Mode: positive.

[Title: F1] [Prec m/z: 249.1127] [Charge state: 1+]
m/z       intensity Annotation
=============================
119.991   30
129.072   37        C10H9+ (loss of C4H8O4)
132.090   33
157.068   53
159.080   118       C11H11O+ (loss of C3H6O3)
160.087   36
161.101   49
171.080   86        C12H11O+ (loss of C2H6O3)
183.086   42
186.071   38
187.074   31        C12H11O2+ (loss of C2H6O2)
189.091   95        C12H13O2+ (loss of C2H4O2)
199.085   32
203.072   118       C12H11O3+ (loss of C2H6O)
221.116   34        C13H17O3+ (loss of CO)
227.106   50
241.091   40
249.113   999       C14H17O4+ precursor
Interpretation: Ion formula C14H17O4+; adduct and structure open. (p = 0.95). Eluted at 172 s.
Ranked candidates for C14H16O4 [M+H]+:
COC(=O)C1(C)CCc2cc(OC)ccc2C1=O (10%)
COC(=O)C1(C)CCc2ccc(OC)cc2C1=O (4%)
COC(=O)C1(C)CCc2c(OC)cccc2C1=O (3%)
other (83%)

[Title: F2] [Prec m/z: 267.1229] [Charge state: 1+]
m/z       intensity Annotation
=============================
107.048   30
107.087   20
129.070   19
159.082   60        C11H11O+ (loss of C3H8O4)
160.079   23
171.077   30
174.065   28
187.076   91        C12H11O2+ (loss of C2H8O3)
188.076   22
196.135   20
204.077   59
216.070   24
217.081   28
219.104   55        C13H15O3+ (loss of CH4O2)
223.063   18
249.112   999       C14H17O4+ (loss of H2O)
250.115   149
251.117   24
Interpretation: C14H19O5+; most likely C14H18O5 as [M+H]+. No structure assigned. (p = 0.93). Eluted at 175 s.

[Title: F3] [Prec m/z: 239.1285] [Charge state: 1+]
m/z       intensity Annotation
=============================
105.033   299       C7H5O+ (loss of C6H14O3)
123.042   106
130.997   60
163.076   999       C10H11O2+ (loss of C3H8O2)
164.076   149
199.976   63
Interpretation: C13H19O4+; most likely C13H18O4 as [M+H]+. No structure assigned. (p = 0.99). Eluted at 244 s.
Ranked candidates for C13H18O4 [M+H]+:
1-(2-hydroxypropoxy)propan-2-yl benzoate, CC(O)COCC(C)OC(=O)c1ccccc1 (30%)
3-(3-hydroxypropoxy)propyl benzoate, O=C(OCCCOCCCO)c1ccccc1 (12%)
2-(2-hydroxypropoxy)propyl benzoate, CC(O)COC(C)COC(=O)c1ccccc1 (6%)
1-(1-hydroxypropan-2-yloxy)propan-2-yl benzoate, CC(CO)OCC(C)OC(=O)c1ccccc1 (6%)
2-(1-hydroxypropan-2-yloxy)propyl benzoate, CC(CO)OC(C)COC(=O)c1ccccc1 (3%)
other (43%)

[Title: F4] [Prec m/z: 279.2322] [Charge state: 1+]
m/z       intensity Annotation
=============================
81.068    33        C6H9+ (loss of C12H22O2)
95.086    239       C7H11+ (loss of C11H20O2)
107.083   46
109.101   147       C8H13+ (loss of C10H18O2)
123.117   159       C9H15+ (loss of C9H16O2)
131.083   29
135.116   54        C10H15+ (loss of C8H16O2)
137.133   68        C10H17+ (loss of C8H14O2)
161.133   48        C12H17+ (loss of C6H14O2)
167.112   42
181.121   46        C11H17O2+ (loss of C7H14)
191.141   50        C13H19O+ (loss of C5H12O)
195.141   64
209.155   48        C13H21O2+ (loss of C5H10)
223.169   103       C14H23O2+ (loss of C4H8)
243.210   88        C18H27+ (loss of 2 H2O)
261.224   74        C18H29O+ (loss of H2O)
279.232   999       C18H31O2+ precursor
Interpretation: Ion formula C18H31O2+; adduct and structure open. (p = 1.00). Eluted at 354 s.

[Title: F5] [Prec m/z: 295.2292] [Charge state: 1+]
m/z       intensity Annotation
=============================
95.086    118       C7H11+
135.117   154       C10H15+ (loss of C8H16O3)
137.098   89        C9H13O+ (loss of C9H18O2)
160.121   98
179.144   691       C12H19O+ (loss of C6H12O2)
204.116   63
207.175   78        C14H23O+ (loss of C4H8O2)
212.869   151
222.134   82
231.091   125
255.237   150
275.898   131
277.139   27
277.216   999       C18H29O2+ (loss of H2O)
278.212   115
279.226   99
282.912   23
295.226   199       C18H31O3+ precursor
Interpretation: C18H31O3+; most likely C18H30O3 as [M+H]+. No structure assigned. (p = 0.93). Eluted at 363 s.

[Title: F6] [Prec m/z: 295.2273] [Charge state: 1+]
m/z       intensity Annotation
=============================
99.081    533       C6H11O+ (loss of C12H20O2)
109.102   389       C8H13+ (loss of C10H18O3)
133.104   338
137.098   299       C9H13O+ (loss of C9H18O2)
137.126   311
163.112   257       C11H15O+ (loss of C7H16O2)
163.148   315       C12H19+ (loss of C6H12O3)
185.134   202
198.862   288
199.098   358
213.870   206
231.211   202       C17H27+ (loss of CH2O2 + H2O)
237.183   214       C15H25O2+ (loss of C3H6O)
259.203   268       C18H27O+ (loss of 2 H2O)
266.949   330
277.218   999       C18H29O2+ (loss of H2O)
292.745   338
295.228   490       C18H31O3+ precursor
Interpretation: Ion formula C18H31O3+; adduct and structure open. (p = 0.97). Eluted at 364 s.

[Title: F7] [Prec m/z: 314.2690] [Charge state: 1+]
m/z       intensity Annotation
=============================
76.039    999       C2H6NO2+
77.042    70
83.088    61
93.073    50
95.085    184       C7H11+
95.112    57
106.033   41
109.100   95        C8H13+
123.117   42        C9H15+ (loss of C9H21NO3)
125.135   42
137.136   51
149.058   73
159.036   48
221.231   79
239.235   423       C16H31O+ (loss of C2H5NO2)
240.234   53        C15H30NO+ (loss of C3H6O2)
296.259   48        C18H34NO2+ (loss of H2O)
314.269   731       C18H36NO3+ precursor
Interpretation: N-palmitoylglycine, CCCCCCCCCCCCCCCC(=O)NCC(=O)O or a close isomer (C18H35NO3, [M+H]+). Class: Carboxylic acids and derivatives. (p = 0.95). Eluted at 409 s.
Ranked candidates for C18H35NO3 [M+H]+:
N-palmitoylglycine, CCCCCCCCCCCCCCCC(=O)NCC(=O)O (95%)
other (5%)

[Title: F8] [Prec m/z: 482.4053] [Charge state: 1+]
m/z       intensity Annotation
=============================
89.059    46
133.085   121
134.087   15
177.112   70
239.153   21
265.169   16
267.168   17
283.175   999       C12H27O7+ (loss of C13H29N)
284.179   144
285.188   27
321.242   14
365.315   13
371.254   12
462.514   13
465.379   140       C25H53O7+ (loss of NH3)
466.404   23
467.387   24
482.402   285       C25H56NO7+ precursor
Interpretation: C25H56NO7+; most likely C25H52O7 as [M+NH4]+. No structure assigned. Class: Organooxygen compounds. (p = 0.96). Eluted at 415 s.
Ranked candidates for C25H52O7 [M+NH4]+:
CCCCCCCCCCCCCOCCOCCOCCOCCOCCOCCO (30%)
CCCCCCCCCCCC(C)OCCOCCOCCOCCOCCOCCO (in silico) (6%)
CCCCCCC(CCCCC)COCCOCCOCCOCCOCCOCCO (3%)
other (61%)

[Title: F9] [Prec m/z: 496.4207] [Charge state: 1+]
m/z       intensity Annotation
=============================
89.059    52
95.085    25
133.088   168
134.092   32
177.111   102
195.184   30
210.135   31
215.173   30
221.144   43
239.153   28
283.175   999       C12H27O7+
284.175   193
285.183   36
455.318   26
479.390   37
480.392   69        C25H54NO7+ (loss of CH4)
481.392   41
496.424   426       C26H58NO7+ precursor
Interpretation: C26H58NO7+; most likely C26H54O7 as [M+NH4]+. No structure assigned. (p = 0.93). Eluted at 434 s.
Ranked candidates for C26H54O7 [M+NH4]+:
3,6,9,12,15,18-Hexaoxadotriacontan-1-ol, CCCCCCCCCCCCCCOCCOCCOCCOCCOCCOCCO (28%)
CCCCCCCCCCCCC(C)OCCOCCOCCOCCOCCOCCO (in silico) (5%)
other (67%)

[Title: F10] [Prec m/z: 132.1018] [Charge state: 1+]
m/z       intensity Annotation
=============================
86.095    911       C5H12N+ (loss of CH2O2)
115.961   272
116.967   268
132.102   999       C6H14NO2+ precursor
Interpretation: C6H14NO2+; most likely C6H13NO2 as [M+H]+. No structure assigned. Class: Carboxylic acids and derivatives. (p = 0.92). Eluted at 531 s.
Ranked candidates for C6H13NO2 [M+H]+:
Leucine, CC(C)CC(N)C(=O)O (25%)
Isoleucine, CCC(C)C(N)C(=O)O (4%)
other (71%)

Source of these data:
Species: Homo sapiens
MS platform: maXis
Method: C18 reverse phase, ESI positive, maXis
Extract: ethanol-water 1:1
Clinical group: healthy
Material: facial skin swab
Dataset: Shiseido skin samples
Keywords: skin, beauty products
